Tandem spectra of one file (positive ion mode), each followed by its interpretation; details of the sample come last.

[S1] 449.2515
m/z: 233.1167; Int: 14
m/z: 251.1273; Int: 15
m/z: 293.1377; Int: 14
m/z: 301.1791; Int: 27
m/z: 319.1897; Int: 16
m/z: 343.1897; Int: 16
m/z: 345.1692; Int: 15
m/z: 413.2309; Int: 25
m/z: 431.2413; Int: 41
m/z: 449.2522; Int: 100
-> Ion C25H37O7+, likely [M+H]+ of C25H36O7; structure open. Eluted at 4.5 min.
Peak formulas, by exact mass: m/z 233.1167 C14H17O3+; m/z 251.1273 C14H19O4+; m/z 293.1377 C16H21O5+; m/z 301.1791 C19H25O3+; m/z 319.1897 C19H27O4+; m/z 343.1897 C21H27O4+; m/z 345.1692 C20H25O5+; m/z 413.2309 C25H33O5+; m/z 431.2413 C25H35O6+; m/z 449.2522 precursor

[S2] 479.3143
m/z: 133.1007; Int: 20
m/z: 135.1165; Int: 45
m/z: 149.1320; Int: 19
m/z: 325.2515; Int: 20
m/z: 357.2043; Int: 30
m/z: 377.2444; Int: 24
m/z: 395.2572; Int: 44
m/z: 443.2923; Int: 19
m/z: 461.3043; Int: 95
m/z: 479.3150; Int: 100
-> Composition C31H43O4+; not identified further. This ion alone may not settle the call. Eluted at 4.5 min.
Peak formulas, by exact mass: m/z 133.1007 C10H13+; m/z 135.1165 C10H15+; m/z 149.1320 C11H17+; m/z 325.2515 C23H33O+; m/z 357.2043 C22H29O4+; m/z 377.2444 C26H33O2+; m/z 395.2572 C26H35O3+; m/z 443.2923 C31H39O2+; m/z 461.3043 C31H41O3+; m/z 479.3150 precursor

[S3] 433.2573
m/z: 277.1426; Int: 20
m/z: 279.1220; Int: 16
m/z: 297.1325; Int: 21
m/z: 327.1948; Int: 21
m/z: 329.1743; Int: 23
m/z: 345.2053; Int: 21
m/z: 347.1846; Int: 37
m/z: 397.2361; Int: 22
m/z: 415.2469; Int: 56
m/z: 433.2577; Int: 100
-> Composition C25H37O6+; not identified further. Eluted at 4.7 min.
Peak formulas, by exact mass: m/z 277.1426 C16H21O4+; m/z 279.1220 C15H19O5+; m/z 297.1325 C15H21O6+; m/z 327.1948 C21H27O3+; m/z 329.1743 C20H25O4+; m/z 345.2053 C21H29O4+; m/z 347.1846 C20H27O5+; m/z 397.2361 C25H33O4+; m/z 415.2469 C25H35O5+; m/z 433.2577 precursor

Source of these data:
Source given for the study: soil microbial community
Mass spectrometer: LTQ Orbitrap Velos Pro
Preparation in this study: Soil extracted with MPLEx (chloroform/methanol/water); lipid layer analysed by reversed-phase LC-MS/MS (CSH C18, 34 min gradient) on an LTQ Orbitrap Velos Pro, positive mode, HCD and CID.
Treatment: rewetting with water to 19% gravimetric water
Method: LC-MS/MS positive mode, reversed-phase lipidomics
Time: 10 min after wet-up
Material: arid grassland soil
Dataset: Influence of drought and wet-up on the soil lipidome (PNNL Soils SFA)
